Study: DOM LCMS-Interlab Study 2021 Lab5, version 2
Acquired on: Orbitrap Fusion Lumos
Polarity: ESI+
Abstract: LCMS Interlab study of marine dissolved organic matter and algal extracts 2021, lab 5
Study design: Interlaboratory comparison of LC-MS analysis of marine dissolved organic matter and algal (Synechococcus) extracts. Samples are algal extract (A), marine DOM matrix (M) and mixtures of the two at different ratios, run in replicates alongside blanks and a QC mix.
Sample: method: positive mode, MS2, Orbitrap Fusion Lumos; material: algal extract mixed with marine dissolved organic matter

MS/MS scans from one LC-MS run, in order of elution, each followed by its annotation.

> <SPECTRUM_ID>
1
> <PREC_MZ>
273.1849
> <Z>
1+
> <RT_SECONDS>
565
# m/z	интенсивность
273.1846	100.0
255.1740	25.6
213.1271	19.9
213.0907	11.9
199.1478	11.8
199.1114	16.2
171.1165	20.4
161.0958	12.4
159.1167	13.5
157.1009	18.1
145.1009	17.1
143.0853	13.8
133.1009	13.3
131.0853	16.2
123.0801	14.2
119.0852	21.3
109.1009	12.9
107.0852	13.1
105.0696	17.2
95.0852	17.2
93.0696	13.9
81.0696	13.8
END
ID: Composition C18H25O2+; not identified further.
Annotated peaks: 273.1846 C18H25O2+ precursor; 255.1740 C18H23O+ loss of H2O; 213.1271 C15H17O+ loss of C3H8O; 199.1478 C15H19+ loss of C3H6O2; 199.1114 C14H15O+ loss of C4H10O; 171.1165 C13H15+; 161.0958 C11H13O+; 159.1167 C12H15+; 157.1009 C12H13+; 145.1009 C11H13+; 143.0853 C11H11+; 133.1009 C10H13+; 131.0853 C10H11+; 123.0801 C8H11O+; 119.0852 C9H11+; 109.1009 C8H13+; 107.0852 C8H11+; 105.0696 C8H9+; 95.0852 C7H11+; 93.0696 C7H9+; 81.0696 C6H9+

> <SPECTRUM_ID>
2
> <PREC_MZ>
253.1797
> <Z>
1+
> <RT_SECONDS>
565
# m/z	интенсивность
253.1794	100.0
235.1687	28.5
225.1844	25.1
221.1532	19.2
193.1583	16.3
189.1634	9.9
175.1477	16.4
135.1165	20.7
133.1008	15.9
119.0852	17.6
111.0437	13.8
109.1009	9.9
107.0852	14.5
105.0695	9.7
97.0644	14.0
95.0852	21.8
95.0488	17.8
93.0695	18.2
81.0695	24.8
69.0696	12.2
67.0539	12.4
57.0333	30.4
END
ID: Composition C15H25O3+; not identified further.
Annotated peaks: 253.1794 C15H25O3+ precursor; 235.1687 C15H23O2+ loss of H2O; 225.1844 C14H25O2+ loss of CO; 221.1532 C14H21O2+ loss of CH4O; 193.1583 C13H21O+ loss of C2H4O2; 189.1634 C14H21+ loss of CH2O2 + H2O; 175.1477 C13H19+ loss of C2H6O3; 135.1165 C10H15+; 133.1008 C10H13+; 119.0852 C9H11+; 111.0437 C6H7O2+; 109.1009 C8H13+; 107.0852 C8H11+; 105.0695 C8H9+; 97.0644 C6H9O+; 95.0852 C7H11+; 95.0488 C6H7O+; 93.0695 C7H9+; 81.0695 C6H9+; 69.0696 C5H9+; 67.0539 C5H7+; 57.0333 C3H5O+

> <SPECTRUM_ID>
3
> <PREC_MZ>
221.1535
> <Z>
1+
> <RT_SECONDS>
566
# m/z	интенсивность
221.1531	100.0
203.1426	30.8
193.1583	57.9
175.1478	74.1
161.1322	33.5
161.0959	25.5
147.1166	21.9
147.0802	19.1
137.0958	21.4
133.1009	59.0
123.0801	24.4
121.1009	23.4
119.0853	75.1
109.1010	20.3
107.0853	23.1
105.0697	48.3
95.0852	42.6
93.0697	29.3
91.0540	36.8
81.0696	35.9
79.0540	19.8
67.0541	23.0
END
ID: Composition C14H21O2+; not identified further.
Annotated peaks: 221.1531 C14H21O2+ precursor; 203.1426 C14H19O+ loss of H2O; 193.1583 C13H21O+ loss of CO; 175.1478 C13H19+ loss of CH2O2; 161.1322 C12H17+ loss of C2H4O2; 161.0959 C11H13O+ loss of C3H8O; 147.1166 C11H15+ loss of C3H6O2; 147.0802 C10H11O+ loss of C4H10O; 137.0958 C9H13O+ loss of C5H8O; 133.1009 C10H13+ loss of C4H8O2; 123.0801 C8H11O+ loss of C6H10O; 121.1009 C9H13+; 119.0853 C9H11+; 109.1010 C8H13+; 107.0853 C8H11+; 105.0697 C8H9+; 95.0852 C7H11+; 93.0697 C7H9+; 91.0540 C7H7+; 81.0696 C6H9+; 79.0540 C6H7+; 67.0541 C5H7+

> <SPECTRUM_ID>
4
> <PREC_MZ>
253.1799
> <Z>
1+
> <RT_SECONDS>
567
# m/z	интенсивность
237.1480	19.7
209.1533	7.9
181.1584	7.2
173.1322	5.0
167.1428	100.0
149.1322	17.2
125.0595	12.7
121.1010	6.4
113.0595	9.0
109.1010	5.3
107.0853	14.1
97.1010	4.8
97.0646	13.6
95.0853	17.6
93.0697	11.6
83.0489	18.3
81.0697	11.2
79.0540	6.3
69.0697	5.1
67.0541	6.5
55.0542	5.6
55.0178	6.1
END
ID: Composition C15H25O3+; not identified further.
Annotated peaks: 237.1480 C14H21O3+ loss of CH4; 209.1533 C13H21O2+ loss of C2H4O; 181.1584 C12H21O+ loss of C3H4O2; 173.1322 C13H17+ loss of C2H8O3; 167.1428 C11H19O+ loss of C4H6O2; 149.1322 C11H17+; 125.0595 C7H9O2+; 121.1010 C9H13+; 113.0595 C6H9O2+; 109.1010 C8H13+; 107.0853 C8H11+; 97.1010 C7H13+; 97.0646 C6H9O+; 95.0853 C7H11+; 93.0697 C7H9+; 83.0489 C5H7O+; 81.0697 C6H9+; 79.0540 C6H7+; 69.0697 C5H9+; 67.0541 C5H7+; 55.0542 C4H7+; 55.0178 C3H3O+

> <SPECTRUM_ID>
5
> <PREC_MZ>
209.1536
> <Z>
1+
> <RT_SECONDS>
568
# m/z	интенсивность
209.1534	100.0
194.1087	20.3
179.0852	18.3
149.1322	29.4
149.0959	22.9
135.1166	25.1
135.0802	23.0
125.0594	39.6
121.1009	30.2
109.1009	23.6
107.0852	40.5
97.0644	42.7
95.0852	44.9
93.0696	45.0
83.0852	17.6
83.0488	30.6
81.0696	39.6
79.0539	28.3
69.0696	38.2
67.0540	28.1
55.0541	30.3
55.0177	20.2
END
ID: Composition C13H21O2+; not identified further.
Annotated peaks: 209.1534 C13H21O2+ precursor; 149.1322 C11H17+ loss of C2H4O2; 149.0959 C10H13O+ loss of C3H8O; 135.1166 C10H15+ loss of C3H6O2; 135.0802 C9H11O+ loss of C4H10O; 125.0594 C7H9O2+ loss of C6H12; 121.1009 C9H13+ loss of C4H8O2; 109.1009 C8H13+; 107.0852 C8H11+; 97.0644 C6H9O+; 95.0852 C7H11+; 93.0696 C7H9+; 83.0852 C6H11+; 83.0488 C5H7O+; 81.0696 C6H9+; 79.0539 C6H7+; 69.0696 C5H9+; 67.0540 C5H7+; 55.0541 C4H7+; 55.0177 C3H3O+

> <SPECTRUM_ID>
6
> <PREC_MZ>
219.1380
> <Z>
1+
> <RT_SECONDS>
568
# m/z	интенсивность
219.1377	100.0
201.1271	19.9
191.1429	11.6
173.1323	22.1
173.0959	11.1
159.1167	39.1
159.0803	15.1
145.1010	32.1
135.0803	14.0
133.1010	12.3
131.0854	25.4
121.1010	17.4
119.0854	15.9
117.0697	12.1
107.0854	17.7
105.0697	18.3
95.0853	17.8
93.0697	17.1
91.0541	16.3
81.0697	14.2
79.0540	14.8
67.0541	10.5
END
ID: Composition C14H19O2+; not identified further.
Annotated peaks: 219.1377 C14H19O2+ precursor; 201.1271 C14H17O+ loss of H2O; 191.1429 C13H19O+ loss of CO; 173.1323 C13H17+ loss of CH2O2; 173.0959 C12H13O+ loss of C2H6O; 159.1167 C12H15+ loss of C2H4O2; 159.0803 C11H11O+ loss of C3H8O; 145.1010 C11H13+ loss of C3H6O2; 135.0803 C9H11O+ loss of C5H8O; 133.1010 C10H13+ loss of C4H6O2; 131.0854 C10H11+ loss of C4H8O2; 121.1010 C9H13+ loss of C5H6O2; 119.0854 C9H11+; 117.0697 C9H9+; 107.0854 C8H11+; 105.0697 C8H9+; 95.0853 C7H11+; 93.0697 C7H9+; 91.0541 C7H7+; 81.0697 C6H9+; 79.0540 C6H7+; 67.0541 C5H7+

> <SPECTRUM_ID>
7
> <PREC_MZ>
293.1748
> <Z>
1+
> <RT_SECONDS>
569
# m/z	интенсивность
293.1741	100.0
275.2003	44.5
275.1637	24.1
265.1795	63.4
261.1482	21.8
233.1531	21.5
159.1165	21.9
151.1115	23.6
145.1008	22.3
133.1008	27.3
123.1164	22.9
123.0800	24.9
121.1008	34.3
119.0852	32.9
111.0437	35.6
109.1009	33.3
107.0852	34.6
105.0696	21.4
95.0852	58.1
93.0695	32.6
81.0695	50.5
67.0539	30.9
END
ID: Composition C17H25O4+; not identified further.
Annotated peaks: 293.1741 C17H25O4+ precursor; 275.1637 C17H23O3+ loss of H2O; 265.1795 C16H25O3+ loss of CO; 261.1482 C16H21O3+ loss of CH4O; 233.1531 C15H21O2+ loss of C2H4O2; 159.1165 C12H15+; 151.1115 C10H15O+; 145.1008 C11H13+; 133.1008 C10H13+; 123.1164 C9H15+; 123.0800 C8H11O+; 121.1008 C9H13+; 119.0852 C9H11+; 111.0437 C6H7O2+; 109.1009 C8H13+; 107.0852 C8H11+; 105.0696 C8H9+; 95.0852 C7H11+; 93.0695 C7H9+; 81.0695 C6H9+; 67.0539 C5H7+

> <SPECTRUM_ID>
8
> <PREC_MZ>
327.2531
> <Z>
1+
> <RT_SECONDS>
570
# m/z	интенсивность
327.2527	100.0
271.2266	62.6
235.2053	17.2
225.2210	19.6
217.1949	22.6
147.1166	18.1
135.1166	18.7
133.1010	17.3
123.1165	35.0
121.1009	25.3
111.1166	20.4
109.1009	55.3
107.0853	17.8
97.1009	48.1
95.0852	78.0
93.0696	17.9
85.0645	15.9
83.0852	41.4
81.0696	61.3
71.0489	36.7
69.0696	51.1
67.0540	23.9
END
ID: Composition C19H35O4+; not identified further.
Annotated peaks: 327.2527 C19H35O4+ precursor; 271.2266 C16H31O3+ loss of C3H4O; 235.2053 C16H27O+ loss of C3H8O3; 225.2210 C15H29O+; 217.1949 C16H25+; 147.1166 C11H15+; 135.1166 C10H15+; 133.1010 C10H13+; 123.1165 C9H15+; 121.1009 C9H13+; 111.1166 C8H15+; 109.1009 C8H13+; 107.0853 C8H11+; 97.1009 C7H13+; 95.0852 C7H11+; 93.0696 C7H9+; 85.0645 C5H9O+; 83.0852 C6H11+; 81.0696 C6H9+; 71.0489 C4H7O+; 69.0696 C5H9+; 67.0540 C5H7+

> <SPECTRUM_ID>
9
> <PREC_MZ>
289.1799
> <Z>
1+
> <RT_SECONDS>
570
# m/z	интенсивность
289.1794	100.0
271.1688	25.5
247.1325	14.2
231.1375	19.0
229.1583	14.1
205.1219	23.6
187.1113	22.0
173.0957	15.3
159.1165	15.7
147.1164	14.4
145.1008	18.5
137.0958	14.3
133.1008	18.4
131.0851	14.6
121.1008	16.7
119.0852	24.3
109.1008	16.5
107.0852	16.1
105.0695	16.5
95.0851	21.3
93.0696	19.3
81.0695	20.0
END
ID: Composition C18H25O3+; not identified further. May be an in-source fragment.
Annotated peaks: 289.1794 C18H25O3+ precursor; 271.1688 C18H23O2+ loss of H2O; 247.1325 C15H19O3+ loss of C3H6; 231.1375 C15H19O2+ loss of C3H6O; 229.1583 C16H21O+ loss of C2H4O2; 205.1219 C13H17O2+ loss of C5H8O; 187.1113 C13H15O+; 173.0957 C12H13O+; 159.1165 C12H15+; 147.1164 C11H15+; 145.1008 C11H13+; 137.0958 C9H13O+; 133.1008 C10H13+; 131.0851 C10H11+; 121.1008 C9H13+; 119.0852 C9H11+; 109.1008 C8H13+; 107.0852 C8H11+; 105.0695 C8H9+; 95.0851 C7H11+; 93.0696 C7H9+; 81.0695 C6H9+

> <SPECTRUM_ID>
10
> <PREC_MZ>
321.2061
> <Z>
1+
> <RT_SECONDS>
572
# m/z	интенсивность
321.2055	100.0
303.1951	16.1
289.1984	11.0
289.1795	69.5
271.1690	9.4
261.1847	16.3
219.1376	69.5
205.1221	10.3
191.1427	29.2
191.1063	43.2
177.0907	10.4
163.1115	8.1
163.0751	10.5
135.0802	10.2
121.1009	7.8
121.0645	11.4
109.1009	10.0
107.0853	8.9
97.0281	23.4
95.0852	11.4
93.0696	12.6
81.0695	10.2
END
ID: Composition C19H29O4+; not identified further. May be an in-source fragment.
Annotated peaks: 321.2055 C19H29O4+ precursor; 303.1951 C19H27O3+ loss of H2O; 289.1795 C18H25O3+ loss of CH4O; 271.1690 C18H23O2+ loss of CH6O2; 261.1847 C17H25O2+ loss of C2H4O2; 219.1376 C14H19O2+; 205.1221 C13H17O2+; 191.1427 C13H19O+; 191.1063 C12H15O2+; 177.0907 C11H13O2+; 163.1115 C11H15O+; 163.0751 C10H11O2+; 135.0802 C9H11O+; 121.1009 C9H13+; 121.0645 C8H9O+; 109.1009 C8H13+; 107.0853 C8H11+; 97.0281 C5H5O2+; 95.0852 C7H11+; 93.0696 C7H9+; 81.0695 C6H9+

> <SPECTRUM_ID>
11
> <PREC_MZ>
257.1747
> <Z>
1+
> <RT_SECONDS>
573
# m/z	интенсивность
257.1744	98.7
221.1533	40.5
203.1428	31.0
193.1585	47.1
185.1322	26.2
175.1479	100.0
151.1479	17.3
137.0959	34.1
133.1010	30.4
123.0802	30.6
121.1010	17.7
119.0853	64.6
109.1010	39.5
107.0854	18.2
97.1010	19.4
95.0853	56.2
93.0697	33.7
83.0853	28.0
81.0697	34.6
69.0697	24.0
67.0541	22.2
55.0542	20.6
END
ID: Composition C14H25O4+; not identified further. Likely class: Fatty Acyls.
Annotated peaks: 257.1744 C14H25O4+ precursor; 221.1533 C14H21O2+ loss of 2 H2O; 203.1428 C14H19O+ loss of 3 H2O; 193.1585 C13H21O+ loss of CH2O2 + H2O; 185.1322 C14H17+ loss of H8O4; 175.1479 C13H19+ loss of CH6O4; 151.1479 C11H19+; 137.0959 C9H13O+; 133.1010 C10H13+; 123.0802 C8H11O+; 121.1010 C9H13+; 119.0853 C9H11+; 109.1010 C8H13+; 107.0854 C8H11+; 97.1010 C7H13+; 95.0853 C7H11+; 93.0697 C7H9+; 83.0853 C6H11+; 81.0697 C6H9+; 69.0697 C5H9+; 67.0541 C5H7+; 55.0542 C4H7+

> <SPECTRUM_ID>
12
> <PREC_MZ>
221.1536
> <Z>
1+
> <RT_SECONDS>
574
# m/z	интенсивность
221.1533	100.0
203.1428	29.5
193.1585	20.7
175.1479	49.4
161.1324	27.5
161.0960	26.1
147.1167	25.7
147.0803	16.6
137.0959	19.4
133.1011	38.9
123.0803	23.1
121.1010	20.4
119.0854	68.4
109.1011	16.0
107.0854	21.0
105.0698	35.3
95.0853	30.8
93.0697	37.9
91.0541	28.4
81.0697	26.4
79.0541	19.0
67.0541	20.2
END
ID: Composition C14H21O2+; not identified further.
Annotated peaks: 221.1533 C14H21O2+ precursor; 203.1428 C14H19O+ loss of H2O; 193.1585 C13H21O+ loss of CO; 175.1479 C13H19+ loss of CH2O2; 161.1324 C12H17+ loss of C2H4O2; 161.0960 C11H13O+ loss of C3H8O; 147.1167 C11H15+ loss of C3H6O2; 147.0803 C10H11O+ loss of C4H10O; 137.0959 C9H13O+ loss of C5H8O; 133.1011 C10H13+ loss of C4H8O2; 123.0803 C8H11O+ loss of C6H10O; 121.1010 C9H13+; 119.0854 C9H11+; 109.1011 C8H13+; 107.0854 C8H11+; 105.0698 C8H9+; 95.0853 C7H11+; 93.0697 C7H9+; 91.0541 C7H7+; 81.0697 C6H9+; 79.0541 C6H7+; 67.0541 C5H7+

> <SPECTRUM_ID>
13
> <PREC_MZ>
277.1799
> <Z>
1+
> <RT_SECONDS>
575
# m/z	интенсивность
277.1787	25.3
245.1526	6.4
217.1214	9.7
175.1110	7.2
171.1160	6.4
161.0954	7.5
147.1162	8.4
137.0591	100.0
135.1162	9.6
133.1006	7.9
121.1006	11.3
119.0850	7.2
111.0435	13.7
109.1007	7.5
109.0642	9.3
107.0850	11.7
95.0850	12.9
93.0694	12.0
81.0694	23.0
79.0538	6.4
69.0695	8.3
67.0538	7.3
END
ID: Composition C17H25O3+; not identified further.
Annotated peaks: 277.1787 C17H25O3+ precursor; 245.1526 C16H21O2+ loss of CH4O; 217.1214 C14H17O2+ loss of C3H8O; 175.1110 C12H15O+; 171.1160 C13H15+; 161.0954 C11H13O+; 147.1162 C11H15+; 137.0591 C8H9O2+; 135.1162 C10H15+; 133.1006 C10H13+; 121.1006 C9H13+; 119.0850 C9H11+; 111.0435 C6H7O2+; 109.1007 C8H13+; 109.0642 C7H9O+; 107.0850 C8H11+; 95.0850 C7H11+; 93.0694 C7H9+; 81.0694 C6H9+; 79.0538 C6H7+; 69.0695 C5H9+; 67.0538 C5H7+

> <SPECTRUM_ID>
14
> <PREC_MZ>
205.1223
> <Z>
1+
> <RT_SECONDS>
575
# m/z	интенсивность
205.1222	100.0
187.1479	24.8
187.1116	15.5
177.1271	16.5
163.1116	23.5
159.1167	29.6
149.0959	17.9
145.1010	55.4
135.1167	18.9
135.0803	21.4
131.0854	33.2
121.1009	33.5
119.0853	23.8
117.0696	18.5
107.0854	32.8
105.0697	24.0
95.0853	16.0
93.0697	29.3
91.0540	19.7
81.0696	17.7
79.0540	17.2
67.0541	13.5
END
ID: Composition C13H17O2+; not identified further.
Annotated peaks: 205.1222 C13H17O2+ precursor; 187.1116 C13H15O+ loss of H2O; 177.1271 C12H17O+ loss of CO; 163.1116 C11H15O+ loss of C2H2O; 159.1167 C12H15+ loss of CH2O2; 149.0959 C10H13O+ loss of C3H4O; 145.1010 C11H13+ loss of C2H4O2; 135.1167 C10H15+ loss of C3H2O2; 135.0803 C9H11O+ loss of C4H6O; 131.0854 C10H11+ loss of C3H6O2; 121.1009 C9H13+ loss of C4H4O2; 119.0853 C9H11+ loss of C4H6O2; 117.0696 C9H9+ loss of C4H8O2; 107.0854 C8H11+ loss of C5H6O2; 105.0697 C8H9+; 95.0853 C7H11+; 93.0697 C7H9+; 91.0540 C7H7+; 81.0696 C6H9+; 79.0540 C6H7+; 67.0541 C5H7+

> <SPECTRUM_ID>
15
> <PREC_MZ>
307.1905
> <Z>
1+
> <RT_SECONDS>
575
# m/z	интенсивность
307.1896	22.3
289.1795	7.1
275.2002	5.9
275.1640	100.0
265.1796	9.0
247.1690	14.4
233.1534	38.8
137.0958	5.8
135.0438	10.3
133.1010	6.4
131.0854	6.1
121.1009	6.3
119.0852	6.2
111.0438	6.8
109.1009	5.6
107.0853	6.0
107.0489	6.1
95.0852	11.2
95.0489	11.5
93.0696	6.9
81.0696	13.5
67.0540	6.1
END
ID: Composition C18H27O4+; not identified further.
Annotated peaks: 307.1896 C18H27O4+ precursor; 289.1795 C18H25O3+ loss of H2O; 275.1640 C17H23O3+ loss of CH4O; 265.1796 C16H25O3+ loss of C2H2O; 247.1690 C16H23O2+ loss of C2H4O2; 233.1534 C15H21O2+ loss of C3H6O2; 137.0958 C9H13O+; 135.0438 C8H7O2+; 133.1010 C10H13+; 131.0854 C10H11+; 121.1009 C9H13+; 119.0852 C9H11+; 111.0438 C6H7O2+; 109.1009 C8H13+; 107.0853 C8H11+; 107.0489 C7H7O+; 95.0852 C7H11+; 95.0489 C6H7O+; 93.0696 C7H9+; 81.0696 C6H9+; 67.0540 C5H7+

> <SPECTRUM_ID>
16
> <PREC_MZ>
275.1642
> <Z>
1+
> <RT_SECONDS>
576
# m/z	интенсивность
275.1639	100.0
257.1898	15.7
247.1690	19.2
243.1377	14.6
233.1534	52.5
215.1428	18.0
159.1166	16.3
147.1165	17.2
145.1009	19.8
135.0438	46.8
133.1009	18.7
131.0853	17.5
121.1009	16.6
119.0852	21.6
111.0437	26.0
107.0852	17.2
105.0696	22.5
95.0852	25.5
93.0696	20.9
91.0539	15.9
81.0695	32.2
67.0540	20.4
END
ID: Composition C17H23O3+; not identified further.
Annotated peaks: 275.1639 C17H23O3+ precursor; 247.1690 C16H23O2+ loss of CO; 243.1377 C16H19O2+ loss of CH4O; 233.1534 C15H21O2+ loss of C2H2O; 215.1428 C15H19O+ loss of C2H4O2; 159.1166 C12H15+; 147.1165 C11H15+; 145.1009 C11H13+; 135.0438 C8H7O2+; 133.1009 C10H13+; 131.0853 C10H11+; 121.1009 C9H13+; 119.0852 C9H11+; 111.0437 C6H7O2+; 107.0852 C8H11+; 105.0696 C8H9+; 95.0852 C7H11+; 93.0696 C7H9+; 91.0539 C7H7+; 81.0695 C6H9+; 67.0540 C5H7+

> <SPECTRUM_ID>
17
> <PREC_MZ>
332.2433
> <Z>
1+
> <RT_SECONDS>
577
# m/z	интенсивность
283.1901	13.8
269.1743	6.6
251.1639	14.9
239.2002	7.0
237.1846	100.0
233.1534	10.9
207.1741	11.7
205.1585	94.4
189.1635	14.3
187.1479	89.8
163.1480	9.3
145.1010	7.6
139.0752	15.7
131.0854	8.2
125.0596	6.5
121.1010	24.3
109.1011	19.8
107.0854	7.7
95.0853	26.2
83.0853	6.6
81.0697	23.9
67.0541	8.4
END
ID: Composition C17H34NO5+; not identified further.
Annotated peaks: 283.1901 C16H27O4+ loss of CH7NO; 269.1743 C15H25O4+ loss of C2H9NO; 251.1639 C15H23O3+ loss of C2H11NO2; 239.2002 C15H27O2+ loss of C2H7NO3; 237.1846 C15H25O2+ loss of C2H9NO3; 233.1534 C15H21O2+ loss of C2H13NO3; 207.1741 C14H23O+; 205.1585 C14H21O+; 189.1635 C14H21+; 187.1479 C14H19+; 163.1480 C12H19+; 145.1010 C11H13+; 139.0752 C8H11O2+; 131.0854 C10H11+; 125.0596 C7H9O2+; 121.1010 C9H13+; 109.1011 C8H13+; 107.0854 C8H11+; 95.0853 C7H11+; 83.0853 C6H11+; 81.0697 C6H9+; 67.0541 C5H7+

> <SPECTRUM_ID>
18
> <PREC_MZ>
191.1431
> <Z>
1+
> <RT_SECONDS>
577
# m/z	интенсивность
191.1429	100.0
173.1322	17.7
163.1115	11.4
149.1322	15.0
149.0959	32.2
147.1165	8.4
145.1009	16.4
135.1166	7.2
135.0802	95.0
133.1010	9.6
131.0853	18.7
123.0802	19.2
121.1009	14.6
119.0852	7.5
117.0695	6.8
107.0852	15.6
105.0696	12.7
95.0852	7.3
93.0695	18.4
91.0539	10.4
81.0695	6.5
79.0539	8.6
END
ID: Composition C13H19O+; not identified further.
Annotated peaks: 191.1429 C13H19O+ precursor; 173.1322 C13H17+ loss of H2O; 163.1115 C11H15O+ loss of C2H4; 149.1322 C11H17+ loss of C2H2O; 149.0959 C10H13O+ loss of C3H6; 147.1165 C11H15+ loss of C2H4O; 145.1009 C11H13+ loss of C2H6O; 135.1166 C10H15+ loss of C3H4O; 135.0802 C9H11O+ loss of C4H8; 133.1010 C10H13+ loss of C3H6O; 131.0853 C10H11+ loss of C3H8O; 123.0802 C8H11O+ loss of C5H8; 121.1009 C9H13+ loss of C4H6O; 119.0852 C9H11+ loss of C4H8O; 117.0695 C9H9+ loss of C4H10O; 107.0852 C8H11+ loss of C5H8O; 105.0696 C8H9+ loss of C5H10O; 95.0852 C7H11+ loss of C6H8O; 93.0695 C7H9+ loss of C6H10O; 91.0539 C7H7+; 81.0695 C6H9+; 79.0539 C6H7+

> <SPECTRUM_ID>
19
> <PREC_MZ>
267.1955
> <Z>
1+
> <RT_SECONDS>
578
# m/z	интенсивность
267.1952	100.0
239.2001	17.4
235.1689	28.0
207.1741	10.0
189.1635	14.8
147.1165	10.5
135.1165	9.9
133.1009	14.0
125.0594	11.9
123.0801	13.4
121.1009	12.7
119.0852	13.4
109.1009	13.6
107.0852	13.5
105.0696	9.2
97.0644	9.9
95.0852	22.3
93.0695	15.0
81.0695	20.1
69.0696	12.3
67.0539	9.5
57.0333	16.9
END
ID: Level 3: related to the [M+H]+ ion of b-Caryophyllene oxide, C=C1CCC2OC2(C)CCC2C1CC2(C)C, with +CH2O2 (+46.0055 Da). Ion C16H27O3+, neutral C16H26O3. The formula is firmer than the structure.
Annotated peaks: 267.1952 C16H27O3+ precursor; 147.1165 C11H15+; 135.1165 C10H15+; 133.1009 C10H13+; 125.0594 C7H9O2+; 123.0801 C8H11O+; 121.1009 C9H13+; 119.0852 C9H11+; 109.1009 C8H13+; 107.0852 C8H11+; 105.0696 C8H9+; 97.0644 C6H9O+; 95.0852 C7H11+; 93.0695 C7H9+; 81.0695 C6H9+; 69.0696 C5H9+; 67.0539 C5H7+

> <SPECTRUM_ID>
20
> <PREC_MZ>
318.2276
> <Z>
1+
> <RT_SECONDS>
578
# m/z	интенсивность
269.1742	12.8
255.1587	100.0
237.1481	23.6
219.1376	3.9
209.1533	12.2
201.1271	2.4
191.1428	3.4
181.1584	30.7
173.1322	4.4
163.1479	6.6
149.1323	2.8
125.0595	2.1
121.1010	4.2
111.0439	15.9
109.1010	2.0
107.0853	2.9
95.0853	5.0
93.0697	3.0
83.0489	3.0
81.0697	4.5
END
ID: Composition C16H32NO5+; not identified further.
Annotated peaks: 269.1742 C15H25O4+ loss of CH7NO; 255.1587 C14H23O4+ loss of C2H9NO; 237.1481 C14H21O3+ loss of C2H11NO2; 209.1533 C13H21O2+; 181.1584 C12H21O+; 173.1322 C13H17+; 163.1479 C12H19+; 121.1010 C9H13+; 111.0439 C6H7O2+; 95.0853 C7H11+; 81.0697 C6H9+
